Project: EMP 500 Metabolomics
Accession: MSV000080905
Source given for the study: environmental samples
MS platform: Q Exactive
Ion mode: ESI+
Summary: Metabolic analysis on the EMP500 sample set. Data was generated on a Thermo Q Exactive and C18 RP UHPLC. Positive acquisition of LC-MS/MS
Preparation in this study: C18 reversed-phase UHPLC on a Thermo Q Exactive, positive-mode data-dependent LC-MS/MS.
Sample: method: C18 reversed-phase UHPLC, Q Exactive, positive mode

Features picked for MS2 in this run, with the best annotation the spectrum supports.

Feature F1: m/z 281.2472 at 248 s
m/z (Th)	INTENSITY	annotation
55.0548	41	C4H7+
57.0704	71	C4H9+
67.0546	45	C5H7+
69.0703	93	C5H9+
71.0859	66	C5H11+
81.0701	100	C6H9+
83.0857	89	C6H11+ (C12H22O2 lost)
85.1014	22	C6H13+ (C12H20O2 lost)
93.0700	28	C7H9+ (C11H24O2 lost)
95.0856	95	C7H11+ (C11H22O2 lost)
97.1013	76	C7H13+ (C11H20O2 lost)
105.0700	18	C8H9+ (C10H24O2 lost)
107.0857	29	C8H11+ (C10H22O2 lost)
109.1013	59	C8H13+ (C10H20O2 lost)
111.1170	32	C8H15+ (C10H18O2 lost)
119.0857	24	C9H11+ (C9H22O2 lost)
121.1013	25	C9H13+ (C9H20O2 lost)
123.1169	32	C9H15+ (C9H18O2 lost)
133.1014	41	C10H13+ (C8H20O2 lost)
147.1170	29	C11H15+ (C7H18O2 lost)
161.1328	22
245.2265	26	C18H29+ (2 H2O lost)
-> The ion is C18H33O2+. Estimated probability 1.00.

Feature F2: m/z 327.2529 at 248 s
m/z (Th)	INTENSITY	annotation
55.0548	50	C4H7+
67.0547	71	C5H7+
69.0703	47	C5H9+
79.0546	38	C6H7+
81.0701	92	C6H9+
83.0494	42	C5H7O+
83.0857	68	C6H11+
93.0701	70	C7H9+
95.0856	79	C7H11+
97.1014	35	C7H13+
107.0857	58	C8H11+
109.1014	57	C8H13+
119.0857	42	C9H11+
121.1014	73	C9H13+
125.0963	45	C8H13O+
133.1012	53	C10H13+ (C9H22O4 lost)
135.1171	79	C10H15+ (C9H20O4 lost)
147.1171	38	C11H15+ (C8H20O4 lost)
149.1328	41	C11H17+ (C8H18O4 lost)
259.2054	34	C18H27O+ (CH8O3 lost)
277.2154	100	C18H29O2+ (CH6O2 lost)
295.2273	39	C18H31O3+ (CH4O lost)
-> Likely formula C19H34O4 ([M+H]+, ion C19H35O4+). Estimated probability 0.83.

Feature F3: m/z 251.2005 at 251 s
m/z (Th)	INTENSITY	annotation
57.0704	27	C4H9+ (C12H18O2 lost)
67.0546	76	C5H7+ (C11H20O2 lost)
69.0703	15	C5H9+ (C11H18O2 lost)
71.0495	27	C4H7O+ (C12H20O lost)
79.0545	13	C6H7+ (C10H20O2 lost)
81.0701	90	C6H9+ (C10H18O2 lost)
85.0650	26	C5H9O+ (C11H18O lost)
93.0700	22	C7H9+ (C9H18O2 lost)
95.0856	100	C7H11+ (C9H16O2 lost)
97.0649	15	C6H9O+ (C10H18O lost)
99.0805	21	C6H11O+ (C10H16O lost)
107.0856	16	C8H11+ (C8H16O2 lost)
109.1013	64	C8H13+ (C8H14O2 lost)
113.0962	12	C7H13O+ (C9H14O lost)
121.1013	20	C9H13+ (C7H14O2 lost)
123.1169	23	C9H15+ (C7H12O2 lost)
127.0755	10	C7H11O2+ (C9H16 lost)
133.1013	14	C10H13+ (C6H14O2 lost)
135.1170	16	C10H15+ (C6H12O2 lost)
147.1170	14	C11H15+ (C5H12O2 lost)
149.1327	12	C11H17+ (C5H10O2 lost)
251.2007	35	C16H27O2+ (precursor)
-> The ion is C16H27O2+. May be an in-source fragment. Estimated probability 1.00.

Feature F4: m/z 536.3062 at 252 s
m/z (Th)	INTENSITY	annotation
55.0548	9	C4H7+
69.0339	23	C4H5O+
83.0494	100	C5H7O+
87.0442	5	C4H7O2+
93.0700	5	C7H9+
101.0599	39	C5H9O2+
115.0755	24	C6H11O2+
119.0705	3
169.0861	13	C9H13O3+
183.1018	12	C10H15O3+
187.0969	5	C9H15O4+
201.1124	7	C10H17O4+
-> Likely formula C25H42O11 ([M+NH4]+, ion C25H46NO11+). Estimated probability 0.97.

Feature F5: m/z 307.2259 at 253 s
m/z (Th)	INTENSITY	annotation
55.0547	37	C4H7+
57.0704	42
67.0547	38	C5H7+
71.0860	45
79.0545	41	C6H7+
81.0702	65	C6H9+
91.0542	41	C7H7+
93.0701	70	C7H9+
95.0857	63	C7H11+
105.0699	48	C8H9+
107.0494	43	C7H7O+
107.0857	68	C8H11+
109.1015	47	C8H13+ (C11H18O3 lost)
119.0858	51	C9H11+ (C10H20O3 lost)
125.0963	60	C8H13O+ (C11H18O2 lost)
131.0857	67	C10H11+ (C9H20O3 lost)
133.1010	37	C10H13+ (C9H18O3 lost)
145.1015	42	C11H13+ (C8H18O3 lost)
149.0966	53	C10H13O+ (C9H18O2 lost)
165.1275	36	C11H17O+ (C8H14O2 lost)
275.2007	100	C18H27O2+ (CH4O lost)
307.2263	72	C19H31O3+ (precursor)
-> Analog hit: FA 18:3;O2 | [M+H-H2O]+ | delta +14.0157 | +CH2. That gives C19H31O3+. Most simply one more CH2 (methylated form or homolog), position undetermined. The scaffold is a hypothesis.

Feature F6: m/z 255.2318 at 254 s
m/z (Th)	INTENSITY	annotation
55.0548	43	C4H7+
57.0704	93	C4H9+ (C12H22O2 lost)
67.0546	31	C5H7+ (C11H24O2 lost)
69.0703	99	C5H9+ (C11H22O2 lost)
71.0859	70	C5H11+ (C11H20O2 lost)
81.0701	75	C6H9+ (C10H22O2 lost)
83.0857	100	C6H11+ (C10H20O2 lost)
85.1013	37	C6H13+ (C10H18O2 lost)
93.0700	45	C7H9+ (C9H22O2 lost)
95.0856	66	C7H11+ (C9H20O2 lost)
97.0649	37	C6H9O+ (C10H22O lost)
97.1013	75	C7H13+ (C9H18O2 lost)
107.0856	48	C8H11+ (C8H20O2 lost)
109.1013	39	C8H13+ (C8H18O2 lost)
121.1013	59	C9H13+ (C7H18O2 lost)
125.0963	32	C8H13O+ (C8H18O lost)
135.1169	71	C10H15+ (C6H16O2 lost)
139.1119	31	C9H15O+ (C7H16O lost)
149.1327	58
163.1484	37
219.2112	65	C16H27+ (2 H2O lost)
237.2216	32	C16H29O+ (H2O lost)
-> The ion is C16H31O2+. Estimated probability 1.00.

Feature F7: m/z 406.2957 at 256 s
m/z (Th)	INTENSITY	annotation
74.0604	33	C3H8NO+
81.0701	13	C6H9+
92.0707	46	C3H10NO2+
93.0700	20	C7H9+
95.0858	23	C7H11+
107.0856	20	C8H11+
109.1014	62	C8H13+
119.0859	13	C9H11+
121.1014	29	C9H13+
123.1171	19	C9H15+
133.1014	24	C10H13+
135.1171	14	C10H15+
147.1170	18	C11H15+
159.1168	17	C12H15+
161.1328	27	C12H17+
175.1489	13	C13H19+
185.1326	24	C14H17+
199.1487	15	C15H19+
217.1956	93	C16H25+ (C8H15NO4 lost)
255.2109	100	C19H27+ (C5H13NO4 lost)
269.2268	14	C20H29+ (C4H11NO4 lost)
388.2865	16	C24H38NO3+ (H2O lost)
-> Likely formula C24H39NO4 ([M+H]+, ion C24H40NO4+). Estimated probability 0.84.

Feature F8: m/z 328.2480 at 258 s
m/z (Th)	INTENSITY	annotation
55.0184	19	C3H3O+
55.0548	19	C4H7+
67.0547	54	C5H7+
69.0703	31	C5H9+
81.0702	97	C6H9+
83.0858	19	C6H11+
93.0700	27	C7H9+
95.0857	100	C7H11+
97.1013	22	C7H13+
107.0857	26	C8H11+
109.1014	65	C8H13+
119.0857	18	C9H11+
121.1014	36	C9H13+
123.1169	36	C9H15+
125.0963	58	C8H13O+
133.1014	17	C10H13+ (C8H21NO4 lost)
135.1170	27	C10H15+ (C8H19NO4 lost)
147.1171	20	C11H15+ (C7H19NO4 lost)
161.1329	20	C12H17+ (C6H17NO4 lost)
243.2110	18
261.2215	35
279.2318	91
-> The ion is C18H34NO4+. Estimated probability 0.97.

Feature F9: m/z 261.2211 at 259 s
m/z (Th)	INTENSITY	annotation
67.0546	13	C5H7+ (C13H22O lost)
79.0545	11	C6H7+ (C12H22O lost)
81.0701	26	C6H9+ (C12H20O lost)
91.0544	10	C7H7+ (C11H22O lost)
93.0700	19	C7H9+ (C11H20O lost)
95.0858	19	C7H11+ (C11H18O lost)
105.0700	10	C8H9+ (C10H20O lost)
107.0855	16	C8H11+ (C10H18O lost)
109.1014	10	C8H13+ (C10H16O lost)
119.0858	14	C9H11+ (C9H18O lost)
121.1013	39	C9H13+ (C9H16O lost)
131.0856	14	C10H11+ (C8H18O lost)
133.1014	15	C10H13+ (C8H16O lost)
135.1171	25	C10H15+ (C8H14O lost)
145.1017	11	C11H13+ (C7H16O lost)
147.1169	20	C11H15+ (C7H14O lost)
149.1323	11	C11H17+ (C7H12O lost)
159.1171	8	C12H15+ (C6H14O lost)
161.1328	20	C12H17+ (C6H12O lost)
173.1322	10	C13H17+ (C5H12O lost)
243.2109	32	C18H27+ (H2O lost)
261.2215	100	C18H29O+ (precursor)
-> The ion is C18H29O+. Estimated probability 1.00.

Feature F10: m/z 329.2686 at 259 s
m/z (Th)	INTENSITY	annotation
67.0546	54	C5H7+
69.0703	19	C5H9+
71.0495	12	C4H7O+
79.0545	11	C6H7+
81.0701	97	C6H9+
83.0858	18	C6H11+
93.0701	20	C7H9+
95.0856	100	C7H11+
97.1013	14	C7H13+
107.0856	18	C8H11+
109.1013	64	C8H13+
119.0857	11	C9H11+
121.1013	30	C9H13+
123.1170	36	C9H15+
133.1014	15	C10H13+ (C9H24O4 lost)
135.1170	23	C10H15+ (C9H22O4 lost)
137.1327	17	C10H17+ (C9H20O4 lost)
147.1170	17	C11H15+ (C8H22O4 lost)
161.1327	20	C12H17+ (C7H20O4 lost)
243.2111	15	C18H27+ (CH10O4 lost)
261.2213	31	C18H29O+ (CH8O3 lost)
279.2318	66	C18H31O2+ (CH6O2 lost)
-> Likely formula C19H36O4 ([M+H]+, ion C19H37O4+). Estimated probability 0.87.

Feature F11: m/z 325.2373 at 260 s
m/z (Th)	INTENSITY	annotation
57.0704	39	C4H9+
67.0546	9	C5H7+
81.0701	16	C6H9+
83.0858	8	C6H11+
93.0700	9	C7H9+
95.0857	13	C7H11+
109.0650	11	C7H9O+
109.1014	13	C8H13+
121.1013	8	C9H13+
127.1120	21	C8H15O+ (C11H18O3 lost)
135.1169	9	C10H15+ (C9H18O4 lost)
159.1171	8	C12H15+ (C7H18O4 lost)
163.1120	17	C11H15O+ (C8H18O3 lost)
169.1227	8	C10H17O2+ (C9H16O2 lost)
177.1275	8	C12H17O+ (C7H16O3 lost)
193.1590	36	C13H21O+ (C6H12O3 lost)
223.0759	9
251.0702	8
261.2214	60	C18H29O+ (CH2O2 + H2O lost)
289.2164	17	C19H29O2+ (2 H2O lost)
307.2267	100	C19H31O3+ (H2O lost)
308.2299	10
-> The ion is C19H33O4+. Estimated probability 1.00.

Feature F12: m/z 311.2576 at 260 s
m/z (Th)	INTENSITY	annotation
67.0546	63	C5H7+
69.0702	28	C5H9+
79.0545	25	C6H7+
81.0701	99	C6H9+
83.0857	21	C6H11+
93.0700	47	C7H9+
95.0856	100	C7H11+
97.1013	18	C7H13+
107.0856	48	C8H11+
109.1013	56	C8H13+
121.1013	56	C9H13+ (C10H22O3 lost)
123.1168	27	C9H15+ (C10H20O3 lost)
131.0857	25	C10H11+ (C9H24O3 lost)
133.1013	20	C10H13+ (C9H22O3 lost)
135.0806	18	C9H11O+ (C10H24O2 lost)
135.1169	34	C10H15+ (C9H20O3 lost)
149.0964	34	C10H13O+ (C9H22O2 lost)
163.1118	20	C11H15O+ (C8H20O2 lost)
219.2112	19	C16H27+ (C3H8O3 lost)
243.2108	25	C18H27+ (CH8O3 lost)
261.2213	37	C18H29O+ (CH6O2 lost)
279.2330	20	C18H31O2+ (CH4O lost)
-> The ion is C19H35O3+. Estimated probability 1.00.

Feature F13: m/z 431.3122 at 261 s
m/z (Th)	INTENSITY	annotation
60.0449	15	C2H6NO+
69.0702	6	C5H9+
81.0702	8	C6H9+
83.0857	6	C6H11+
93.0700	6	C7H9+
95.0856	8	C7H11+
97.1014	7	C7H13+
106.0500	59	C3H8NO3+
109.1014	7	C8H13+
116.0345	14	C4H6NO3+
121.1013	6	C9H13+
133.0651	19	C9H9O+
135.1171	6	C10H15+
145.0610	100	C5H9N2O3+
163.0718	10	C5H11N2O4+
187.0721	6	C7H11N2O4+
251.2373	5	C17H31O+ (C5H12N2O5 lost)
280.2632	19	C18H34NO+ (C4H9NO5 lost)
298.2738	25	C18H36NO2+ (C4H7NO4 lost)
326.2691	31	C19H36NO3+ (C3H7NO3 lost)
395.2919	12	C22H39N2O4+ (2 H2O lost)
413.3022	24	C22H41N2O5+ (H2O lost)
-> Likely formula C22H42N2O6 ([M+H]+, ion C22H43N2O6+). Estimated probability 0.98.
Structure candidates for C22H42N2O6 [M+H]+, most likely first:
- N-3-hydroxy-13-methyl-hexadecanoyl glycyl-serine, CC(C)CCCCCCCCCCCC(O)CC(=O)NCC(=O)NC(CO)C(=O)O (30%)
- CCCCCCCCCCCCCCC(O)CC(=O)NCC(=O)NC(CO)C(=O)O (in silico) (3%)
- CCCC(C)CCCCCCCCCC(O)CC(=O)NCC(=O)NC(CO)C(=O)O (3%)
- other (64%)

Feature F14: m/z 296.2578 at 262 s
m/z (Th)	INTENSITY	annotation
55.0548	19	C4H7+
57.0704	27	C4H9+
67.0546	46	C5H7+
69.0703	57	C5H9+
71.0859	19	C5H11+
79.0545	22	C6H7+
81.0701	71	C6H9+
83.0857	38	C6H11+
93.0700	45	C7H9+
95.0856	72	C7H11+
97.1012	23	C7H13+ (C11H21NO2 lost)
107.0857	47	C8H11+ (C10H23NO2 lost)
109.1014	49	C8H13+ (C10H21NO2 lost)
121.1014	55	C9H13+ (C9H21NO2 lost)
123.1169	26	C9H15+ (C9H19NO2 lost)
135.1170	53	C10H15+ (C8H19NO2 lost)
149.1328	23	C11H17+ (C7H17NO2 lost)
153.1275	71	C10H17O+ (C8H17NO lost)
233.2267	21	C17H29+ (CH5NO2 lost)
261.2214	33	C18H29O+ (H2O + NH3 lost)
279.2317	100	C18H31O2+ (NH3 lost)
296.2584	30	C18H34NO2+ (precursor)
-> The ion is C18H34NO2+. Estimated probability 1.00.

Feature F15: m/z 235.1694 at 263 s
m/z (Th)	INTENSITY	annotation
57.0704	18	C4H9+ (C11H14O2 lost)
93.0700	1	C7H9+ (C8H14O2 lost)
123.0442	1	C7H7O2+ (C8H16 lost)
179.1069	26	C11H15O2+ (C4H8 lost)
180.1102	1
235.1695	100	C15H23O2+ (precursor)
-> The ion is C15H23O2+. Estimated probability 1.00.

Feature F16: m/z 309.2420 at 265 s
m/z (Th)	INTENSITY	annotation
55.0547	27	C4H7+
67.0546	54	C5H7+
69.0703	50	C5H9+
71.0859	44	C5H11+
79.0545	34	C6H7+
81.0701	59	C6H9+
83.0858	37	C6H11+
93.0700	52	C7H9+
95.0857	53	C7H11+
97.1014	42	C7H13+
99.0806	36	C6H11O+
107.0857	44	C8H11+
109.1014	38	C8H13+
119.0857	31	C9H11+ (C10H22O3 lost)
121.1014	45	C9H13+ (C10H20O3 lost)
125.0965	36	C8H13O+ (C11H20O2 lost)
133.1012	24	C10H13+ (C9H20O3 lost)
135.1169	36	C10H15+ (C9H18O3 lost)
139.1119	65	C9H15O+ (C10H18O2 lost)
151.1122	27	C10H15O+ (C9H18O2 lost)
277.2161	100	C18H29O2+ (CH4O lost)
309.2415	30	C19H33O3+ (precursor)
-> The ion is C19H33O3+. Estimated probability 1.00.

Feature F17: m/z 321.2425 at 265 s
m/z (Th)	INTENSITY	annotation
55.0549	2	C4H7+
67.0546	3	C5H7+
69.0703	4	C5H9+
71.0860	3	C5H11+
81.0702	6	C6H9+
93.0699	5	C7H9+
95.0856	8	C7H11+
107.0857	4	C8H11+
109.0647	4	C7H9O+
109.1013	4	C8H13+
111.0802	3	C7H11O+
119.0858	3	C9H11+
121.1013	7	C9H13+
123.0806	21	C8H11O+ (C12H22O2 lost)
123.1168	3	C9H15+ (C11H18O3 lost)
135.1168	3	C10H15+ (C10H18O3 lost)
137.0962	3	C9H13O+ (C11H20O2 lost)
179.1433	47	C12H19O+ (C8H14O2 lost)
180.1471	3
265.1799	21	C16H25O3+ (C4H8 lost)
303.2320	8	C20H31O2+ (H2O lost)
321.2425	100	C20H33O3+ (precursor)
-> The ion is C20H33O3+. Estimated probability 1.00.

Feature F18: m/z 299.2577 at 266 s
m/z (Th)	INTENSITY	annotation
55.0548	42	C4H7+
57.0704	27	C4H9+
67.0546	32	C5H7+
69.0703	96	C5H9+
81.0701	66	C6H9+
83.0857	93	C6H11+
93.0700	22	C7H9+
95.0856	68	C7H11+
97.1013	100	C7H13+
107.0856	25	C8H11+ (C10H24O3 lost)
109.1013	43	C8H13+ (C10H22O3 lost)
111.1170	38	C8H15+ (C10H20O3 lost)
121.1013	35	C9H13+ (C9H22O3 lost)
123.1169	22	C9H15+ (C9H20O3 lost)
133.1013	26	C10H13+ (C8H22O3 lost)
135.1170	28	C10H15+ (C8H20O3 lost)
147.1170	21	C11H15+ (C7H20O3 lost)
149.1327	27	C11H17+ (C7H18O3 lost)
161.1327	21	C12H17+ (C6H18O3 lost)
163.1484	20	C12H19+ (C6H16O3 lost)
245.2266	27	C18H29+ (3 H2O lost)
263.2369	31	C18H31O+ (2 H2O lost)
-> The ion is C18H35O3+. Estimated probability 1.00.

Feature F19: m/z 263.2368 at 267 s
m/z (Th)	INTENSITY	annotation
57.0704	8	C4H9+
67.0546	36	C5H7+ (C13H24O lost)
69.0702	10	C5H9+ (C13H22O lost)
81.0701	63	C6H9+ (C12H22O lost)
83.0858	12	C6H11+ (C12H20O lost)
93.0700	15	C7H9+ (C11H22O lost)
95.0857	66	C7H11+ (C11H20O lost)
97.1014	8	C7H13+ (C11H18O lost)
107.0857	13	C8H11+ (C10H20O lost)
109.1013	42	C8H13+ (C10H18O lost)
119.0858	9	C9H11+ (C9H20O lost)
121.1014	24	C9H13+ (C9H18O lost)
123.1170	20	C9H15+ (C9H16O lost)
133.1014	13	C10H13+ (C8H18O lost)
135.1170	19	C10H15+ (C8H16O lost)
147.1170	12	C11H15+ (C7H16O lost)
149.1327	21	C11H17+ (C7H14O lost)
161.1328	10	C12H17+ (C6H14O lost)
163.1484	14	C12H19+ (C6H12O lost)
175.1484	9	C13H19+ (C5H12O lost)
245.2266	36	C18H29+ (H2O lost)
263.2370	100	C18H31O+ (precursor)
-> The ion is C18H31O+. Class: Fatty Acyls. Estimated probability 1.00.

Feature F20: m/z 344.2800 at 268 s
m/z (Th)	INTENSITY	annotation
55.0548	23	C4H7+
57.0705	27	C4H9+
67.0546	51	C5H7+
69.0702	41	C5H9+
71.0859	25	C5H11+
79.0545	31	C6H7+
81.0701	78	C6H9+
83.0858	32	C6H11+
93.0699	54	C7H9+
95.0857	72	C7H11+
97.1014	35	C7H13+
107.0856	39	C8H11+
109.1013	47	C8H13+
121.1013	39	C9H13+
123.1173	31	C9H15+
125.0962	32	C8H13O+
133.1012	30	C10H13+
135.1170	33	C10H15+
139.1122	30	C9H15O+
149.1327	42	C11H17+ (C8H21NO4 lost)
277.2163	100	C18H29O2+ (CH9NO2 lost)
295.2264	82	C18H31O3+ (CH7NO lost)
-> The ion is C19H38NO4+. Class: Fatty Acyls. Estimated probability 1.00.

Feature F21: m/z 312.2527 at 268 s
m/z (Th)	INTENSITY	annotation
55.0548	6	C4H7+
60.0449	32	C2H6NO+
67.0546	6	C5H7+
69.0702	16	C5H9+
81.0701	13	C6H9+
83.0857	13	C6H11+
86.0966	7	C5H12N+
95.0856	13	C7H11+
97.1013	11	C7H13+
109.1013	9	C8H13+
111.1170	5	C8H15+
121.1013	6	C9H13+ (C9H21NO3 lost)
133.1014	6	C10H13+ (C8H21NO3 lost)
135.1169	7	C10H15+ (C8H19NO3 lost)
147.1169	6	C11H15+ (C7H19NO3 lost)
161.1326	5	C12H17+ (C6H17NO3 lost)
217.1954	7	C16H25+ (C2H9NO3 lost)
235.2058	9	C16H27O+ (C2H7NO2 lost)
252.2323	24	C16H30NO+ (C2H4O2 lost)
270.2427	55	C16H32NO2+ (C2H2O lost)
294.2426	5	C18H32NO2+ (H2O lost)
312.2530	100	C18H34NO3+ (precursor)
-> The ion is C18H34NO3+. Estimated probability 0.99.

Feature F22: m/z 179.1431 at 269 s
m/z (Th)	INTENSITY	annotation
55.0548	17	C4H7+ (C8H12O lost)
67.0546	64	C5H7+ (C7H12O lost)
69.0701	15	C5H9+ (C7H10O lost)
73.0288	17
79.0545	54	C6H7+ (C6H12O lost)
81.0338	14	C5H5O+ (C7H14 lost)
81.0701	79	C6H9+ (C6H10O lost)
83.0493	24	C5H7O+ (C7H12 lost)
83.0857	20	C6H11+ (C6H8O lost)
91.0543	42	C7H7+ (C5H12O lost)
93.0700	34	C7H9+ (C5H10O lost)
95.0856	77	C7H11+ (C5H8O lost)
97.0649	30	C6H9O+ (C6H10 lost)
105.0701	23	C8H9+ (C4H10O lost)
109.1013	17	C8H13+ (C4H6O lost)
111.0803	12	C7H11O+ (C5H8 lost)
113.0963	15	C7H13O+ (C5H6 lost)
119.0858	37	C9H11+ (C3H8O lost)
133.1014	36	C10H13+ (C2H6O lost)
135.1175	12	C10H15+ (C2H4O lost)
161.1329	31	C12H17+ (H2O lost)
179.1430	100	C12H19O+ (precursor)
-> The ion is C12H19O+. May be an in-source fragment. Estimated probability 0.99.

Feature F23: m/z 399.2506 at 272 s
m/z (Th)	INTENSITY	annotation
55.0547	33	C4H7+
57.0704	84	C4H9+ from *CCCC
59.0496	8	C3H7O+
83.0857	37	C6H11+
98.9842	17	H4O4P+
101.0961	52	C6H13O+ from *CCOCCCC
124.9998	7	C2H6O4P+
143.0105	20	C2H8O5P+
199.0731	100	C6H16O5P+
200.0765	3
243.0995	3
299.1613	38	C12H28O6P+ from *OP(=O)(OCCOCCCC)OCCOCCCC
399.2520	5	C18H40O7P+ (precursor)
-> [M+H]+ of C18H39O7P: Tri(butoxyethyl)phosphate, CCCCOCCOP(=O)(OCCOCCCC)OCCOCCCC. Estimated probability 0.97.
Structure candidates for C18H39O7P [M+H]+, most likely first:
- Tri(butoxyethyl)phosphate, CCCCOCCOP(=O)(OCCOCCCC)OCCOCCCC (97%)
- other (3%)

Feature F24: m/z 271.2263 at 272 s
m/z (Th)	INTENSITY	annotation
55.0547	14	C4H7+
57.0704	49	C4H9+
67.0546	31	C5H7+
69.0702	42	C5H9+
71.0859	44	C5H11+
81.0701	87	C6H9+ (C10H22O3 lost)
83.0858	35	C6H11+ (C10H20O3 lost)
95.0856	100	C7H11+ (C9H20O3 lost)
97.1013	34	C7H13+ (C9H18O3 lost)
109.1013	54	C8H13+ (C8H18O3 lost)
111.1171	22	C8H15+ (C8H16O3 lost)
121.1012	20	C9H13+ (C7H18O3 lost)
123.1168	45	C9H15+ (C7H16O3 lost)
133.1012	14	C10H13+ (C6H18O3 lost)
135.1172	13	C10H15+ (C6H16O3 lost)
137.1328	18	C10H17+ (C6H14O3 lost)
141.1277	25	C9H17O+ (C7H14O2 lost)
147.1174	14
207.2113	29
217.1953	39	C16H25+ (3 H2O lost)
235.2053	21	C16H27O+ (2 H2O lost)
253.2166	17
-> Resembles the [M+H]+ spectrum of 8-hydroxy-8-(3-octyloxiran-2-yl)octanoic acid (CCCCCCCCC1OC1C(O)CCCCCCC(=O)O, m/z 315.2530); the precursor differs by -C2H4O. So [M+H]+ of C16H30O3. The scaffold is a hypothesis.

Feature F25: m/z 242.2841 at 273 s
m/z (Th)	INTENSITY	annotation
57.0704	42	C4H9+ (C12H27N lost)
71.0859	30	C5H11+ (C11H25N lost)
85.1013	18	C6H13+ (C10H23N lost)
242.2844	100	C16H36N+ (precursor)
-> The ion is C16H36N+. Estimated probability 1.00.
